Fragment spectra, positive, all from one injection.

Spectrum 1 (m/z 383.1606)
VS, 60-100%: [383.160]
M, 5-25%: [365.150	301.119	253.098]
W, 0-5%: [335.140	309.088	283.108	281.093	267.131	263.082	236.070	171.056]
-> C16H28N2NaO5S+; most likely C16H28N2O5S as [M+Na]+. No structure assigned. (p = 0.96). RT = 177 s.
Assigned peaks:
- 253.098: C10H18N2NaO2S+
- 263.082: C11H16N2NaO2S+
- 281.093: C11H18N2NaO3S+
- 301.119: C11H22N2NaO4S+ (C5H6O lost)
- 309.088: C12H18N2NaO4S+ (C4H10O lost)
- 335.140: C15H24N2NaO3S+ (CH4O2 lost)
- 365.150: C16H26N2NaO4S+ (H2O lost)
- 383.160: precursor
Chance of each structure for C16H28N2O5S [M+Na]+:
- CC(C)=CC(=O)SCCNC(=O)CCNC(=O)C(O)C(C)(C)CO: 0.21
- something else: 0.79

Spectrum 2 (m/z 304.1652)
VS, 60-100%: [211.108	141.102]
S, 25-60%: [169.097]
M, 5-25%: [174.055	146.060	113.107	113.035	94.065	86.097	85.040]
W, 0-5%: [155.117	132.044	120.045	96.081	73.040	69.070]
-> C16H22N3O3+; most likely C16H21N3O3 as [M+H]+. No structure assigned. (p = 0.98). RT = 178 s.
Assigned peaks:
- 85.040: C3H5N2O+
- 86.097: C5H12N+
- 94.065: C6H8N+
- 113.035: C4H5N2O2+
- 113.107: C6H13N2+
- 141.102: C7H13N2O+
- 146.060: C9H8NO+
- 169.097: C8H13N2O2+
- 174.055: C10H8NO2+
- 211.108: C10H15N2O3+ (C6H7N lost)
Chance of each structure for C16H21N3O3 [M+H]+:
- CC(C)CC1NC(=O)C(CC(=O)Nc2ccccc2)NC1=O (in silico): 0.16
- something else: 0.84

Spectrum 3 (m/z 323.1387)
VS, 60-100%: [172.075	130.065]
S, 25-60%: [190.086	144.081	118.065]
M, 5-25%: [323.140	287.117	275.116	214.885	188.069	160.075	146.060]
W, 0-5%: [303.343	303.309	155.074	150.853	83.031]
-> C19H19N2O3+; most likely C19H18N2O3 as [M+H]+. No structure assigned. (p = 0.96). RT = 181 s.
Assigned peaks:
- 118.065: C8H8N+
- 130.065: C9H8N+
- 144.081: C10H10N+
- 146.060: C9H8NO+
- 160.075: C10H10NO+
- 172.075: C11H10NO+
- 190.086: C11H12NO2+
- 323.140: precursor

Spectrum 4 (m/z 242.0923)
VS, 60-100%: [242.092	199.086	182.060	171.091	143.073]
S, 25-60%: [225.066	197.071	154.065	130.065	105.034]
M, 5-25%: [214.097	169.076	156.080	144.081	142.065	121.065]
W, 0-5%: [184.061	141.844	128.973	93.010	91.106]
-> C13H12N3O2+; most likely C13H11N3O2 as [M+H]+. No structure assigned. (p = 0.75). RT = 183 s.
Assigned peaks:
- 105.034: C7H5O+
- 121.065: C8H9O+
- 130.065: C9H8N+
- 142.065: C10H8N+
- 143.073: C10H9N+•
- 144.081: C10H10N+ (C3H2N2O2 lost)
- 154.065: C11H8N+ (C2H4N2O2 lost)
- 156.080: C11H10N+ (C2H2N2O2 lost)
- 169.076: C11H9N2+ (C2H3NO2 lost)
- 171.091: C11H11N2+ (C2HNO2 lost)
- 182.060: C12H8NO+ (CH4N2O lost)
- 197.071: C12H9N2O+ (CH3NO lost)
- 199.086: C12H11N2O+ (HNCO lost)
- 214.097: C12H12N3O+ (CO lost)
- 225.066: C13H9N2O2+ (NH3 lost)
- 242.092: precursor
Chance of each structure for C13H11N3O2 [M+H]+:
- O=C1NC(=O)N2Cc3[nH]c4ccccc4c3CC12: 0.47
- something else: 0.53

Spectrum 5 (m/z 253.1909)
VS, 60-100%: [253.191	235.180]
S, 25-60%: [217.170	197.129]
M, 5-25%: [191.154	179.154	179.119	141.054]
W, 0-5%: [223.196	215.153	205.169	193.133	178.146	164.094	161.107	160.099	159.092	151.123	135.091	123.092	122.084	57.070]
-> C14H25N2O2+; most likely C14H24N2O2 as [M+H]+. No structure assigned. (p = 0.93). RT = 183 s.
Assigned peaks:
- 57.070: C4H9+
- 179.119: C10H15N2O+ (C4H10O lost)
- 179.154: C11H19N2+ (C3H6O2 lost)
- 191.154: C12H19N2+ (C2H6O2 lost)
- 197.129: C10H17N2O2+ (C4H8 lost)
- 217.170: C14H21N2+ (2 H2O lost)
- 235.180: C14H23N2O+ (H2O lost)
- 253.191: precursor

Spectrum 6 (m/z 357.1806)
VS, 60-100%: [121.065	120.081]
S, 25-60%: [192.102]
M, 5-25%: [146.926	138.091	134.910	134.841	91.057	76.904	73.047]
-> C20H25N2O4+; most likely C20H24N2O4 as [M+H]+. No structure assigned. (p = 0.91). RT = 184 s.
Assigned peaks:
- 120.081: C8H10N+
- 121.065: C8H9O+
- 138.091: C8H12NO+
- 192.102: C11H14NO2+

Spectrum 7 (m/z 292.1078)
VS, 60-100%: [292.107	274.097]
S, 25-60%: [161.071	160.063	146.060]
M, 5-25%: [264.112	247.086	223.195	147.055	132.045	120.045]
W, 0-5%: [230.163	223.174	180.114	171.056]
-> C17H14N3O2+; most likely C17H13N3O2 as [M+H]+. No structure assigned. (p = 0.98). RT = 184 s.
Assigned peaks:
- 120.045: C7H6NO+
- 132.045: C8H6NO+
- 146.060: C9H8NO+
- 147.055: C8H7N2O+
- 160.063: C9H8N2O+•
- 161.071: C9H9N2O+
- 171.056: C10H7N2O+
- 247.086: C16H11N2O+ (CH3NO lost)
- 264.112: C16H14N3O+ (CO lost)
- 274.097: C17H12N3O+ (H2O lost)
- 292.107: precursor
Chance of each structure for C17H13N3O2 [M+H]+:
- O=C1Nc2ccccc2C1Cc1nc2ccccc2c(=O)[nH]1 (in silico): 0.16
- O=c1c2ccccc2nc2n1C1Nc3ccccc3C1(O)C2: 0.05
- something else: 0.79

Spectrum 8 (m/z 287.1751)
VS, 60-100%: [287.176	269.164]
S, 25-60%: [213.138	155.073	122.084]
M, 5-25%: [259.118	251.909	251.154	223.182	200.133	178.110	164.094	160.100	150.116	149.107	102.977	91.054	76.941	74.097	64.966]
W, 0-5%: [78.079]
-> Ion formula C17H23N2O2+; adduct and structure open. (p = 0.97). RT = 185 s.
Assigned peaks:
- 74.097: C4H12N+
- 91.054: C7H7+
- 122.084: C7H10N2+•
- 149.107: C9H13N2+
- 155.073: C11H9N+•
- 160.100: C10H12N2+•
- 178.110: C10H14N2O+•
- 213.138: C14H17N2+ (C3H6O2 lost)
- 251.154: C17H19N2+ (2 H2O lost)
- 269.164: C17H21N2O+ (H2O lost)
- 287.176: precursor

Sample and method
Source: Pseudomonas donghuensis
Instrument: Q Exactive HF
Study design: Non-targeted metabolomics compares Pseudomonas donghuensis SVBP6 wild type with a mutant strain, sampled at different growth phases, to find a fungistatic metabolite. Medium-only controls and blanks are included.
Sample: strain: SVBP6
Dataset: Pseudomonas donghuensis - fungistatic metabolite - Kinetic profile
